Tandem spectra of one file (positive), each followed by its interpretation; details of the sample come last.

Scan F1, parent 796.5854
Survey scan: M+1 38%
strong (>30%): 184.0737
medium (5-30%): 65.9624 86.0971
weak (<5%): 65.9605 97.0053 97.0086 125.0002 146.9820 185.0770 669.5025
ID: C45H83NO8P+; most likely C45H82NO8P as [M+H]+. No structure assigned. Class: Glycerophospholipids. Eluted at 639 s. Collision energy 27.5.
Peaks:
  184.0737 C5H15NO4P+
  86.0971 C5H12N+

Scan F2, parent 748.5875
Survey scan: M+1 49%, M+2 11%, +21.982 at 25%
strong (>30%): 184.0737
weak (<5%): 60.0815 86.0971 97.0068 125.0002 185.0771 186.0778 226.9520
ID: Level 3: PC 33:0 | C41H82NO8P | [M+H]+. Eluted at 741 s. Collision energy 27.5.
Peaks:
  184.0737 C5H15NO4P+
  86.0971 C5H12N+

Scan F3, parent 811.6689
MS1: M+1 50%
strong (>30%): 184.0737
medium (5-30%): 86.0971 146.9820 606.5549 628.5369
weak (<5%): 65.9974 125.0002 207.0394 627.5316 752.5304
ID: [M+H]+ of SM 42:3;O2, C47H91N2O6P. Eluted at 774 s. Collision energy 27.5.
Peaks:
  184.0737 C5H15NO4P+
  86.0971 C5H12N+
  65.9974 C3NO+

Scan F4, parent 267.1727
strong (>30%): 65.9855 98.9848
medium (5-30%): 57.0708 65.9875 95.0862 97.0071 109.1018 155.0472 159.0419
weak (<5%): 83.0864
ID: Composition C12H28O4P+; not identified further. Class: Organic phosphoric acids and derivatives. Eluted at 2062 s. Collision energy 27.5.
Peaks:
  155.0472 C4H12O4P+
  109.1018 C8H13+
  98.9848 H4O4P+
  95.0862 C7H11+
  83.0864 C6H11+
  57.0708 C4H9+

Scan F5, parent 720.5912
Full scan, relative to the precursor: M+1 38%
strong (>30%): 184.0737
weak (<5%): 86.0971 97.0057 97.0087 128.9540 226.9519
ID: [M+H]+ of PC O-32:0, C40H82NO7P (rule-based lipid annotation). Eluted at 767 s. Collision energy 27.5.
Peaks:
  184.0737 C5H15NO4P+
  86.0971 C5H12N+

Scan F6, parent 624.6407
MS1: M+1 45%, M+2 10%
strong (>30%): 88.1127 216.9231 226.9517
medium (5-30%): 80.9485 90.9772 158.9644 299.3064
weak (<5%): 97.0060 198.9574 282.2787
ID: Not annotated. Eluted at 715 s. Collision energy 27.5.

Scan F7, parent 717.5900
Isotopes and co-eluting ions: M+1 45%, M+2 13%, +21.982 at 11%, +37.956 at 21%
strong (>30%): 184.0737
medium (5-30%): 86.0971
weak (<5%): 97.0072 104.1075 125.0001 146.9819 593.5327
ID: C40H82N2O6P+; most likely C40H81N2O6P as [M+H]+. No structure assigned. Class: Sphingolipids. Eluted at 642 s. Collision energy 27.5.
Peaks:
  184.0737 C5H15NO4P+
  86.0971 C5H12N+

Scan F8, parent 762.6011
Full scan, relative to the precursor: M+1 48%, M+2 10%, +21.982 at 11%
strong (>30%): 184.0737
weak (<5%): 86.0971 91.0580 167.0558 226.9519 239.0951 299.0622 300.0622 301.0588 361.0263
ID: Level 3: PC 34:0 | C42H84NO8P | [M+H]+. Eluted at 792 s. Collision energy 27.5.
Peaks:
  184.0737 C5H15NO4P+
  86.0971 C5H12N+

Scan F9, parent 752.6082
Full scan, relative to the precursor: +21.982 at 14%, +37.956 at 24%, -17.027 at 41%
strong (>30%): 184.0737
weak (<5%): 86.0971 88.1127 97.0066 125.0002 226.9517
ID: Unassigned. Eluted at 674 s. Collision energy 27.5.

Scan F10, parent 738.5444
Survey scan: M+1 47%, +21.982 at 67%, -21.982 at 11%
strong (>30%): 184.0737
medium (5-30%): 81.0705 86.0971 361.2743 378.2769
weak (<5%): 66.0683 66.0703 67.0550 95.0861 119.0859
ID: [M+H]+ of PC O-34:5, C42H76NO7P (rule-based lipid annotation). Eluted at 689 s. Collision energy 27.5.
Peaks:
  378.2769 C19H41NO4P+
  361.2743 C23H37O3+
  184.0737 C5H15NO4P+
  95.0861 C7H11+
  86.0971 C5H12N+
  81.0705 C6H9+
  67.0550 C5H7+

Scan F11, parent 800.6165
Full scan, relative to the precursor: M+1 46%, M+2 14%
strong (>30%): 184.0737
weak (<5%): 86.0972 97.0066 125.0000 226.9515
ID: Composition C45H87NO8P+; not identified further. Class: Glycerophospholipids. Eluted at 718 s. Collision energy 27.5.
Peaks:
  184.0737 C5H15NO4P+
  86.0972 C5H12N+

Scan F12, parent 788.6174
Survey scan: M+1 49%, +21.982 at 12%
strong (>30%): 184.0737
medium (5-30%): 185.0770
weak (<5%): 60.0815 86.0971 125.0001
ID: phosphatidylcholine; PC 36:1; C44H86NO8P; [M+H]+. Eluted at 878 s. Collision energy 27.5.
Peaks:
  184.0737 C5H15NO4P+
  86.0971 C5H12N+

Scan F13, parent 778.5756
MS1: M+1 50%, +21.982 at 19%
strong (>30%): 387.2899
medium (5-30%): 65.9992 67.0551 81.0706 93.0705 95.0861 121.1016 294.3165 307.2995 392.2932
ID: Composition C45H81NO7P+; not identified further. Class: Glycerophospholipids. Eluted at 733 s. Collision energy 27.5.
Peaks:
  392.2932 C20H43NO4P+
  387.2899 C25H39O3+
  307.2995 C21H39O+
  294.3165 C20H40N+
  121.1016 C9H13+
  95.0861 C7H11+
  93.0705 C7H9+
  81.0706 C6H9+
  67.0551 C5H7+

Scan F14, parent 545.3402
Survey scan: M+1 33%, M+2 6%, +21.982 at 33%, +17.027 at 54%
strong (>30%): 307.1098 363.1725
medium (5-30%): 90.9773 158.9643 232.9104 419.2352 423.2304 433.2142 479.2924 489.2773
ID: Unknown. Eluted at 1639 s. Collision energy 27.5.

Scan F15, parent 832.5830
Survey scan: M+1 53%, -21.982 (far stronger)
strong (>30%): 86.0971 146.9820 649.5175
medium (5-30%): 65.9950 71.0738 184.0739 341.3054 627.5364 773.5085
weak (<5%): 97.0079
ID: C46H84NNaO8P+; most likely C46H84NO8P as [M+Na]+. No structure assigned. Eluted at 683 s. Collision energy 27.5.
Peaks:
  627.5364 C41H71O4+
  341.3054 C21H41O3+
  146.9820 C2H5NaO4P+
  86.0971 C5H12N+
  65.9950 CHNNaO+

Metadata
Sample origin: Homo sapiens
MS platform: Thermo Q Exactive Orbitrap
Sample: method: ACN phase; reversed phase C18; positive mode; treatment: adipogenic differentiation cocktail; time: day 0; extract: ACN phase; strain: TERT-hWA; material: Adipocyte spheroids
Dataset: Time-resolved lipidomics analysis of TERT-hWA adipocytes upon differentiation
